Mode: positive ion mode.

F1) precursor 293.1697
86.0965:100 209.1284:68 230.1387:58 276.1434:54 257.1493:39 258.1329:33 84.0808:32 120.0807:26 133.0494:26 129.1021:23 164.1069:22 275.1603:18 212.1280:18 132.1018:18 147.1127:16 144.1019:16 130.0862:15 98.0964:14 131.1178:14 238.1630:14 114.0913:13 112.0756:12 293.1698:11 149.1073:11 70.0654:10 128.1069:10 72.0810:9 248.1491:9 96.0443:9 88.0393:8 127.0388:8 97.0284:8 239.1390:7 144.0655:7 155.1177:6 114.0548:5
C12H25N2O6+; most likely C12H24N2O6 as [M+H]+. No structure assigned. Retention 0.3 min.
Fragment ions: m/z 70.0654 C4H8N+; m/z 72.0810 C4H10N+; m/z 84.0808 C5H10N+; m/z 86.0965 C5H12N+; m/z 88.0393 C3H6NO2+; m/z 96.0443 C5H6NO+; m/z 97.0284 C5H5O2+; m/z 98.0964 C6H12N+; m/z 112.0756 C6H10NO+; m/z 114.0548 C5H8NO2+; m/z 114.0913 C6H12NO+; m/z 120.0807 C8H10N+; m/z 127.0388 C6H7O3+; m/z 128.1069 C7H14NO+; m/z 129.1021 C6H13N2O+; m/z 130.0862 C6H12NO2+; m/z 131.1178 C6H15N2O+; m/z 132.1018 C6H14NO2+; m/z 133.0494 C5H9O4+; m/z 144.0655 C6H10NO3+; m/z 144.1019 C7H14NO2+; m/z 147.1127 C6H15N2O2+; m/z 149.1073 C9H13N2+; m/z 155.1177 C8H15N2O+; m/z 164.1069 C10H14NO+; m/z 209.1284 C11H17N2O2+; m/z 212.1280 C11H18NO3+; m/z 230.1387 C11H20NO4+; m/z 239.1390 C12H19N2O3+; m/z 248.1491 C11H22NO5+; m/z 257.1493 C12H21N2O4+; m/z 258.1329 C12H20NO5+; m/z 275.1603 C12H23N2O5+; m/z 276.1434 C12H22NO6+; m/z 293.1698 precursor

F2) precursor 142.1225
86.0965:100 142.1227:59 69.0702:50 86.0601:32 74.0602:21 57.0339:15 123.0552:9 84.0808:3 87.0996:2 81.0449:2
Composition C8H16NO+; not identified further. Retention 0.3 min.
Fragment ions: m/z 57.0339 C3H5O+; m/z 69.0702 C5H9+; m/z 74.0602 C3H8NO+; m/z 86.0601 C4H8NO+; m/z 86.0965 C5H12N+; m/z 142.1227 precursor

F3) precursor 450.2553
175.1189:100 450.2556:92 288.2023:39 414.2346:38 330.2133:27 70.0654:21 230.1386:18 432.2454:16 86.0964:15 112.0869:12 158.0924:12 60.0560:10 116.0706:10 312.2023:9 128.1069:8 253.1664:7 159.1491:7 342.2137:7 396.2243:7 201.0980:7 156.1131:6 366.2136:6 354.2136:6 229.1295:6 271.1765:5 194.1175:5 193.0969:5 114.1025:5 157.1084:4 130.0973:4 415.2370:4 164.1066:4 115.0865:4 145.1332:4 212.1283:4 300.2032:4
C18H36N5O8+; most likely C18H35N5O8 as [M+H]+. No structure assigned. Class: Carboxylic acids and derivatives. Retention 0.3 min.
Fragment ions: m/z 70.0654 C4H8N+; m/z 86.0964 C5H12N+; m/z 112.0869 C5H10N3+; m/z 114.1025 C5H12N3+; m/z 116.0706 C5H10NO2+; m/z 128.1069 C7H14NO+; m/z 130.0973 C5H12N3O+; m/z 156.1131 C7H14N3O+; m/z 157.1084 C6H13N4O+; m/z 158.0924 C6H12N3O2+; m/z 159.1491 C8H19N2O+; m/z 164.1066 C10H14NO+; m/z 175.1189 C6H15N4O2+; m/z 193.0969 C10H13N2O2+; m/z 194.1175 C11H16NO2+; m/z 201.0980 C7H13N4O3+; m/z 229.1295 C9H17N4O3+; m/z 230.1386 C11H20NO4+; m/z 253.1664 C12H21N4O2+; m/z 271.1765 C12H23N4O3+; m/z 288.2023 C12H26N5O3+; m/z 330.2133 C14H28N5O4+; m/z 396.2243 C18H30N5O5+; m/z 414.2346 C18H32N5O6+; m/z 432.2454 C18H34N5O7+; m/z 450.2556 precursor

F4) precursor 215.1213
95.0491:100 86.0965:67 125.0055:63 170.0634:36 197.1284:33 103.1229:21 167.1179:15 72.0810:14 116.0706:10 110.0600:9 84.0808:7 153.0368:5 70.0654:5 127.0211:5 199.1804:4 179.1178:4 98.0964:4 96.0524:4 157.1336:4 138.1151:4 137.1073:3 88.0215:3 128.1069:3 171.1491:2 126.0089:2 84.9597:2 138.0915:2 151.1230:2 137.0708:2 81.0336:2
C10H19N2OS+; most likely C10H18N2OS as [M+H]+. No structure assigned. Retention 0.4 min.
Fragment ions: m/z 70.0654 C4H8N+; m/z 72.0810 C4H10N+; m/z 84.0808 C5H10N+; m/z 86.0965 C5H12N+; m/z 95.0491 C6H7O+; m/z 98.0964 C6H12N+; m/z 103.1229 C5H15N2+; m/z 110.0600 C6H8NO+; m/z 127.0211 C6H7OS+; m/z 167.1179 C9H15N2O+; m/z 170.0634 C8H12NOS+; m/z 179.1178 C10H15N2O+
Ranked candidates for C10H18N2OS [M+H]+: CN(C)Cc1ccc(CSCCN)o1 (0.43); none of these (0.57)

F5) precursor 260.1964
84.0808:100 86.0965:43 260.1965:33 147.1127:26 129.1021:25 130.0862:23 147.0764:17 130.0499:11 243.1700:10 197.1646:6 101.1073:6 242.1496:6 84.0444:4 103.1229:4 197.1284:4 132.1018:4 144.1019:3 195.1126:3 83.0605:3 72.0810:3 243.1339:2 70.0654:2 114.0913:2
Composition C12H26N3O3+; not identified further. Retention 0.4 min.
Fragment ions: m/z 84.0444 C4H6NO+; m/z 84.0808 C5H10N+; m/z 86.0965 C5H12N+; m/z 101.1073 C5H13N2+; m/z 129.1021 C6H13N2O+; m/z 130.0499 C5H8NO3+; m/z 130.0862 C6H12NO2+; m/z 147.0764 C5H11N2O3+; m/z 147.1127 C6H15N2O2+; m/z 197.1646 C11H21N2O+; m/z 243.1700 C12H23N2O3+; m/z 260.1965 precursor

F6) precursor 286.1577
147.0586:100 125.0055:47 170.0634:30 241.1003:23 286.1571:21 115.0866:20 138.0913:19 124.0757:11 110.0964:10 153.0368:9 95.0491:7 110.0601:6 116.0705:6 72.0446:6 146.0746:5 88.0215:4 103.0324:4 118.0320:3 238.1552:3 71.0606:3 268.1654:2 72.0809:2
C13H24N3O2S+; most likely C13H23N3O2S as [M+H]+. No structure assigned. Retention 0.4 min.
Fragment ions: m/z 72.0446 C3H6NO+; m/z 95.0491 C6H7O+; m/z 110.0601 C6H8NO+; m/z 110.0964 C7H12N+; m/z 115.0866 C5H11N2O+; m/z 116.0705 C5H10NO2+; m/z 124.0757 C7H10NO+; m/z 125.0055 C6H5OS+; m/z 138.0913 C8H12NO+; m/z 146.0746 C5H12N3S+; m/z 147.0586 C5H11N2OS+; m/z 153.0368 C8H9OS+; m/z 170.0634 C8H12NOS+; m/z 241.1003 C11H17N2O2S+; m/z 286.1571 precursor
Ranked candidates for C13H23N3O2S [M+H]+: CNC(C=O)NCCSCc1ccc(CN(C)C)o1 (0.08); CN(C)Cc1ccc(CSCCNC(=O)N(C)C)o1 (in silico) (0.06); none of these (0.86)

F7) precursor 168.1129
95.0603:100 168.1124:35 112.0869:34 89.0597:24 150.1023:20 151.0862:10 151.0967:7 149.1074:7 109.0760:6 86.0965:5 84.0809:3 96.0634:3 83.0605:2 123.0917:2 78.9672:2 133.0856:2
C8H14N3O+; most likely C8H13N3O as [M+H]+. No structure assigned. Retention 0.4 min.
Fragment ions: m/z 86.0965 C5H12N+; m/z 95.0603 C5H7N2+; m/z 109.0760 C6H9N2+; m/z 112.0869 C5H10N3+; m/z 150.1023 C8H12N3+; m/z 151.0862 C8H11N2O+; m/z 168.1124 precursor
Ranked candidates for C8H13N3O [M+H]+: N-[2-(1H-imidazol-5-yl)ethyl]propanamide, CCC(=O)NCCc1cnc[nH]1 (in silico) (0.09); CC(=O)N(C)CCc1c[nH]cn1 (in silico) (0.04); none of these (0.87)

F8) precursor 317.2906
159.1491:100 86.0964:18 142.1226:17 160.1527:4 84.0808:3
Composition C16H37N4O2+; not identified further. Retention 0.4 min.
Fragment ions: m/z 86.0964 C5H12N+; m/z 142.1226 C8H16NO+; m/z 159.1491 C8H19N2O+

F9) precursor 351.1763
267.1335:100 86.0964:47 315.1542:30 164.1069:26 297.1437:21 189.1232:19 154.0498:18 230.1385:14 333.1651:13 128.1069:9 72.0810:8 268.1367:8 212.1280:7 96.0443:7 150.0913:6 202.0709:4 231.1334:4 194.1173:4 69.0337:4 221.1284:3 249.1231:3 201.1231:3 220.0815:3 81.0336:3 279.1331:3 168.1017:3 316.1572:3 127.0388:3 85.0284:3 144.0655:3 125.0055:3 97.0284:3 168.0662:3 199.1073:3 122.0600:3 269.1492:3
C14H27N2O8+; most likely C14H26N2O8 as [M+H]+. No structure assigned. Class: Carboxylic acids and derivatives. Retention 0.4 min.
Fragment ions: m/z 72.0810 C4H10N+; m/z 86.0964 C5H12N+; m/z 96.0443 C5H6NO+; m/z 128.1069 C7H14NO+; m/z 150.0913 C9H12NO+; m/z 154.0498 C7H8NO3+; m/z 164.1069 C10H14NO+; m/z 189.1232 C8H17N2O3+; m/z 202.0709 C8H12NO5+; m/z 212.1280 C11H18NO3+; m/z 230.1385 C11H20NO4+; m/z 231.1334 C10H19N2O4+; m/z 267.1335 C13H19N2O4+; m/z 297.1437 C14H21N2O5+; m/z 315.1542 C14H23N2O6+; m/z 333.1651 C14H25N2O7+
Ranked candidates for C14H26N2O8 [M+H]+: CC(C)CC(NCC(=O)C(O)C(O)C(O)CO)C(=O)NCC(=O)O (in silico) (0.10); CC(C)CC(NC(C=O)C(O)C(O)C(O)CO)C(=O)NCC(=O)O (in silico) (0.03); none of these (0.87)

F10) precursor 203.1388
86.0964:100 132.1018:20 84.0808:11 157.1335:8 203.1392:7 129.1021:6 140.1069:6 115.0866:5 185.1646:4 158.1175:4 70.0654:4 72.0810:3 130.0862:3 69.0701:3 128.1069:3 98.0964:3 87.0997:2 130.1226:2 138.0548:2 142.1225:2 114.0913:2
Level 3: related to the [M+H]+ ion of Gly-Ile, CCC(C)C(NC(=O)CN)C(=O)O, with +CH2 (+14.0157 Da). (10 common, 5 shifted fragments) Likely C9H18N2O3, observed as [M+H]+. The link is tentative. Retention 0.4 min.
Fragment ions: m/z 69.0701 C5H9+; m/z 70.0654 C4H8N+; m/z 72.0810 C4H10N+; m/z 84.0808 C5H10N+; m/z 86.0964 C5H12N+; m/z 98.0964 C6H12N+; m/z 115.0866 C5H11N2O+; m/z 129.1021 C6H13N2O+; m/z 130.0862 C6H12NO2+; m/z 132.1018 C6H14NO2+; m/z 140.1069 C8H14NO+; m/z 142.1225 C8H16NO+; m/z 157.1335 C8H17N2O+; m/z 158.1175 C8H16NO2+; m/z 203.1392 precursor

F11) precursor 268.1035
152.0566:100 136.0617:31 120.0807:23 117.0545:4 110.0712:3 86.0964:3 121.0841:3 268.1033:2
C10H14N5O4+; most likely C10H13N5O4 as [M+H]+. No structure assigned. Retention 0.4 min.
Fragment ions: m/z 120.0807 C8H10N+; m/z 136.0617 C5H6N5+; m/z 152.0566 C5H6N5O+; m/z 268.1033 precursor
Ranked candidates for C10H13N5O4 [M+H]+: 2'-Deoxyguanosine, N=c1nc(O)c2ncn(C3CC(O)C(CO)O3)c2[nH]1 (0.21); O=c1[nH]c(NC2CC(O)C(CO)O2)nc2nc[nH]c12 (0.04); none of these (0.75)

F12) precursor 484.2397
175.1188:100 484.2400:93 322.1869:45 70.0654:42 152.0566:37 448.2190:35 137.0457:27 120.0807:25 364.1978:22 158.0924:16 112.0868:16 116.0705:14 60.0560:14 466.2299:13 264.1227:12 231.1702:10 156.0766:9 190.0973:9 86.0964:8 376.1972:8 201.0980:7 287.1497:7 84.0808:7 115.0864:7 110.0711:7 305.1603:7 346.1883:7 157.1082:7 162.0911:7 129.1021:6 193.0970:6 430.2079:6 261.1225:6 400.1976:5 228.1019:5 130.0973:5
C21H34N5O8+; most likely C21H33N5O8 as [M+H]+. No structure assigned. Retention 0.4 min.
Fragment ions: m/z 70.0654 C4H8N+; m/z 84.0808 C5H10N+; m/z 86.0964 C5H12N+; m/z 110.0711 C5H8N3+; m/z 112.0868 C5H10N3+; m/z 115.0864 C5H11N2O+; m/z 116.0705 C5H10NO2+; m/z 120.0807 C8H10N+; m/z 129.1021 C6H13N2O+; m/z 130.0973 C5H12N3O+; m/z 137.0457 C5H5N4O+; m/z 152.0566 C5H6N5O+; m/z 156.0766 C6H10N3O2+; m/z 157.1082 C6H13N4O+; m/z 158.0924 C6H12N3O2+; m/z 162.0911 C10H12NO+; m/z 175.1188 C6H15N4O2+; m/z 190.0973 C10H12N3O+; m/z 193.0970 C10H13N2O2+; m/z 201.0980 C7H13N4O3+; m/z 228.1019 C14H14NO2+; m/z 231.1702 C11H23N2O3+; m/z 261.1225 C14H17N2O3+; m/z 264.1227 C14H18NO4+; m/z 322.1869 C15H24N5O3+; m/z 430.2079 C21H28N5O5+; m/z 448.2190 C21H30N5O6+; m/z 466.2299 C21H32N5O7+; m/z 484.2400 precursor

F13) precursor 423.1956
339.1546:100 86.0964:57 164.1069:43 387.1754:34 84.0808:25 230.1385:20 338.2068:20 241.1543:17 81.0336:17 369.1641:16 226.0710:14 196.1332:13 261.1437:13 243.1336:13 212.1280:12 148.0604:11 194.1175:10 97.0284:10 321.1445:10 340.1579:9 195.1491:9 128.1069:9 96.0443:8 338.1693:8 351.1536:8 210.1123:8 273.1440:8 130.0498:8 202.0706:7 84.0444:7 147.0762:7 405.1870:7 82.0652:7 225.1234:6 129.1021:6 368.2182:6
C17H31N2O10+; most likely C17H30N2O10 as [M+H]+. No structure assigned. Retention 0.4 min.
Fragment ions: m/z 81.0336 C5H5O+; m/z 82.0652 C5H8N+; m/z 84.0444 C4H6NO+; m/z 84.0808 C5H10N+; m/z 86.0964 C5H12N+; m/z 96.0443 C5H6NO+; m/z 97.0284 C5H5O2+; m/z 128.1069 C7H14NO+; m/z 129.1021 C6H13N2O+; m/z 130.0498 C5H8NO3+; m/z 147.0762 C5H11N2O3+; m/z 148.0604 C5H10NO4+; m/z 164.1069 C10H14NO+; m/z 194.1175 C11H16NO2+; m/z 195.1491 C11H19N2O+; m/z 196.1332 C11H18NO2+; m/z 202.0706 C8H12NO5+; m/z 210.1123 C11H16NO3+; m/z 212.1280 C11H18NO3+; m/z 225.1234 C11H17N2O3+; m/z 226.0710 C10H12NO5+; m/z 230.1385 C11H20NO4+; m/z 241.1543 C12H21N2O3+; m/z 243.1336 C11H19N2O4+; m/z 261.1437 C11H21N2O5+; m/z 273.1440 C12H21N2O5+; m/z 321.1445 C16H21N2O5+; m/z 339.1546 C16H23N2O6+; m/z 351.1536 C17H23N2O6+; m/z 369.1641 C17H25N2O7+; m/z 387.1754 C17H27N2O8+; m/z 405.1870 C17H29N2O9+
Ranked candidates for C17H30N2O10 [M+H]+: N-Fructosyl isoleucylglutamate, CCC(C)C(NCC1(O)OCC(O)C(O)C1O)C(=O)NC(CCC(=O)O)C(=O)O (0.14); CC(C)CC(NCC(=O)C(O)C(O)C(O)CO)C(=O)NC(CCC(=O)O)C(=O)O (in silico) (0.10); none of these (0.76)

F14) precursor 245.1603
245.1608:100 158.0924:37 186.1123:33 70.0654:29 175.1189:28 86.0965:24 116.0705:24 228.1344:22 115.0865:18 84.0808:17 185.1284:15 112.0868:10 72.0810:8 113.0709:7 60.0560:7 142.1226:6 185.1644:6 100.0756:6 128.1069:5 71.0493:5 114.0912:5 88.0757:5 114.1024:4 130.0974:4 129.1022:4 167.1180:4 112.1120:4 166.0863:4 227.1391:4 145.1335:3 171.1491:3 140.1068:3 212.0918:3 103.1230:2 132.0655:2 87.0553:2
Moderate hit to C4:0 N-Acyl Arginine, CCCC(=O)NC(CCCN=C(N)N)C(=O)O; C10H20N4O3 as [M+H]+. The formula is firmer than the structure. Retention 0.4 min.
Fragment ions: m/z 70.0654 C4H8N+; m/z 71.0493 C4H7O+; m/z 72.0810 C4H10N+; m/z 88.0757 C4H10NO+; m/z 100.0756 C5H10NO+; m/z 112.0868 C5H10N3+; m/z 113.0709 C5H9N2O+; m/z 114.1024 C5H12N3+; m/z 115.0865 C5H11N2O+; m/z 116.0705 C5H10NO2+; m/z 130.0974 C5H12N3O+; m/z 140.1068 C8H14NO+; m/z 142.1226 C8H16NO+; m/z 158.0924 C6H12N3O2+; m/z 167.1180 C9H15N2O+; m/z 175.1189 C6H15N4O2+; m/z 185.1284 C9H17N2O2+; m/z 186.1123 C9H16NO3+; m/z 228.1344 C10H18N3O3+; m/z 245.1608 precursor

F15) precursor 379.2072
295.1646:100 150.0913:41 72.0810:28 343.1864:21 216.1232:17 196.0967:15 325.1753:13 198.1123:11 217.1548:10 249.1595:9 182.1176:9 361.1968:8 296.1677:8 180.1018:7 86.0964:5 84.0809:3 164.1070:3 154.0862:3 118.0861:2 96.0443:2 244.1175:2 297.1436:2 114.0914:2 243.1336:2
C16H31N2O8+; most likely C16H30N2O8 as [M+H]+. No structure assigned. Class: Carboxylic acids and derivatives. Retention 0.4 min.
Fragment ions: m/z 72.0810 C4H10N+; m/z 86.0964 C5H12N+; m/z 150.0913 C9H12NO+; m/z 180.1018 C10H14NO2+; m/z 182.1176 C10H16NO2+; m/z 196.0967 C10H14NO3+; m/z 198.1123 C10H16NO3+; m/z 216.1232 C10H18NO4+; m/z 217.1548 C10H21N2O3+; m/z 249.1595 C14H21N2O2+; m/z 295.1646 C15H23N2O4+; m/z 325.1753 C16H25N2O5+; m/z 343.1864 C16H27N2O6+; m/z 361.1968 C16H29N2O7+
Ranked candidates for C16H30N2O8 [M+H]+: CC(C)C(NC(=O)C(NCC(=O)C(O)C(O)C(O)CO)C(C)C)C(=O)O (in silico) (0.12); CC(C)C(NC(=O)C(NCC1(O)OC(CO)C(O)C1O)C(C)C)C(=O)O (in silico) (0.04); none of these (0.84)

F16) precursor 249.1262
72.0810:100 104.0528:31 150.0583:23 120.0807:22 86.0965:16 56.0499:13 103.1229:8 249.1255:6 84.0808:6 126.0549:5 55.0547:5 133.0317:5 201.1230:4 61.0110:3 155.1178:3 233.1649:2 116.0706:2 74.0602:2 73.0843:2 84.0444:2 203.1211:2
C10H20N2O3S, [M+H]+: CSCCC(NC(=O)C(N)C(C)C)C(=O)O or an isomer (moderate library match). Retention 0.4 min.
Fragment ions: m/z 55.0547 C4H7+; m/z 56.0499 C3H6N+; m/z 72.0810 C4H10N+; m/z 84.0444 C4H6NO+; m/z 84.0808 C5H10N+; m/z 86.0965 C5H12N+; m/z 104.0528 C4H10NS+; m/z 133.0317 C5H9O2S+; m/z 150.0583 C5H12NO2S+; m/z 155.1178 C8H15N2O+; m/z 201.1230 C9H17N2O3+; m/z 203.1211 C9H19N2OS+; m/z 249.1255 precursor

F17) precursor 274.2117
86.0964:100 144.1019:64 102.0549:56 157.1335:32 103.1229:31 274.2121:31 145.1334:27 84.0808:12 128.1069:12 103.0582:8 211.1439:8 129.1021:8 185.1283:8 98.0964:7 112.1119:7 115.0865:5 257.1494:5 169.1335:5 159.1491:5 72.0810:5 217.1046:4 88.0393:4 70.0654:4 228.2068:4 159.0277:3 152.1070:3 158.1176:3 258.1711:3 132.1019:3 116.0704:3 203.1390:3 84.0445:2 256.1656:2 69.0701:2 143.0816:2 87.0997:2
C13H28N3O3+; most likely C13H27N3O3 as [M+H]+. No structure assigned. Retention 0.4 min.
Fragment ions: m/z 72.0810 C4H10N+; m/z 84.0808 C5H10N+; m/z 86.0964 C5H12N+; m/z 98.0964 C6H12N+; m/z 102.0549 C4H8NO2+; m/z 103.1229 C5H15N2+; m/z 112.1119 C7H14N+; m/z 115.0865 C5H11N2O+; m/z 128.1069 C7H14NO+; m/z 129.1021 C6H13N2O+; m/z 144.1019 C7H14NO2+; m/z 145.1334 C7H17N2O+; m/z 157.1335 C8H17N2O+; m/z 159.1491 C8H19N2O+; m/z 169.1335 C9H17N2O+; m/z 185.1283 C9H17N2O2+; m/z 211.1439 C11H19N2O2+; m/z 274.2121 precursor

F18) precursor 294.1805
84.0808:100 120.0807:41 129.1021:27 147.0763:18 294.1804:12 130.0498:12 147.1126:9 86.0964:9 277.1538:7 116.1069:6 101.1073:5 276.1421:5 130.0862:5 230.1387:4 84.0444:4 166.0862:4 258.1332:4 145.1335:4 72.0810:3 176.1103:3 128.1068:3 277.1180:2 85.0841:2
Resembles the [M+H]+ spectrum of a known compound (NCCCCC(NC(=O)Cc1ccccc1)C(=O)O, m/z 265.1547); the precursor differs by +CH3N. 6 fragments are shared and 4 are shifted. Likely C15H23N3O3, observed as [M+H]+. Treat the relationship as a lead only. Retention 0.4 min.
Fragment ions: m/z 84.0808 C5H10N+; m/z 101.1073 C5H13N2+; m/z 120.0807 C8H10N+; m/z 129.1021 C6H13N2O+; m/z 130.0862 C6H12NO2+; m/z 147.1126 C6H15N2O2+; m/z 277.1538 C15H21N2O3+; m/z 294.1804 precursor

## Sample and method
Organism: Homo sapiens
Instrument: Q Exactive
Study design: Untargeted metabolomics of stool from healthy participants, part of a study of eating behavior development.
Method: C18 RP-UHPLC, Q Exactive, positive mode
Material: stool
Clinical group: healthy
Extract: ethanol-water (9:1)
Project: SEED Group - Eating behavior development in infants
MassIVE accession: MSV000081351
